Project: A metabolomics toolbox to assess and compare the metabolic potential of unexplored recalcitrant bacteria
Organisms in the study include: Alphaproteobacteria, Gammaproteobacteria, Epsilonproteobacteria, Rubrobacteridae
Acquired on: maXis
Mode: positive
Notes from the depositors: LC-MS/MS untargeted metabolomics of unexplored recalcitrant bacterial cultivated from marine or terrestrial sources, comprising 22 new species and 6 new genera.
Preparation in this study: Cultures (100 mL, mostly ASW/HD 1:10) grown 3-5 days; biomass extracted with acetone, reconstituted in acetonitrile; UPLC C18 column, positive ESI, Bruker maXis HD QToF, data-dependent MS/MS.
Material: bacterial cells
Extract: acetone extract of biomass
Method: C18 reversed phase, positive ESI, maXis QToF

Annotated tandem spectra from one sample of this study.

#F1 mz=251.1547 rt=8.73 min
* 144.081:100.0 "C10H10N+"
* 108.081:30.1 "C7H10N+"
* 169.077:16.9 "C11H9N2+"
* 115.054:11.6 "C9H7+"
* 117.070:10.8 "C9H9+"
* 143.073:10.6
* 145.085:9.6
* 91.054:3.9
-> The ion is C17H19N2+. Confidence 0.99.
Candidates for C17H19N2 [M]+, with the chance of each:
  Cc1cc(C)c[n+](CCc2c[nH]c3ccccc23)c1 (in silico): 0.15
  3-[2-(2,3-dimethylpyridin-1-ium-1-yl)ethyl]-1H-indole, Cc1ccc[n+](CCc2c[nH]c3ccccc23)c1C: 0.06
  3-[2-(3-ethylpyridin-1-ium-1-yl)ethyl]-1H-indole, CCc1ccc[n+](CCc2c[nH]c3ccccc23)c1: 0.04
  Cc1cc[n+](CCc2c[nH]c3ccccc23)c(C)c1 (in silico): 0.04
  something else: 0.71

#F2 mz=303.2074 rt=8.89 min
* 144.081:100.0 "C10H10N+"
* 187.124:36.2 "C12H15N2+"
* 245.165:15.4 "C15H21N2O+"
* 303.208:14.6 "C18H27N2O2+ (precursor)"
* 145.085:10.7
* 117.070:8.8 "C9H9+"
* 227.155:8.3 "C15H19N2+"
* 171.092:7.4 "C11H11N2+"
* 143.073:7.4
* 172.134:6.7 "C9H18NO2+"
-> C18H27N2O2+; most likely C18H26N2O2 as [M+H]+. No structure assigned. Likely class: Indoles and derivatives. Confidence 0.97.
Candidates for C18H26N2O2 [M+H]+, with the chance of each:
  CC(CC(=O)CC(C)(C)O)NCCc1c[nH]c2ccccc12 (in silico): 0.12
  something else: 0.88

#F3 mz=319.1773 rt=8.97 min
* 137.046:100.0 "C5H5N4O+"
* 221.104:47.4 "C10H13N4O2+"
* 319.178:29.1 "C16H23N4O3+ (precursor)"
* 235.120:21.8 "C11H15N4O2+"
* 110.035:6.7 "C4H4N3O+"
* 99.081:6.2 "C6H11O+"
* 138.048:5.5
* 222.109:4.4
* 236.123:3.3
* 85.066:2.9
-> C16H23N4O3+; most likely C16H22N4O3 as [M+H]+. No structure assigned. Confidence 0.96.
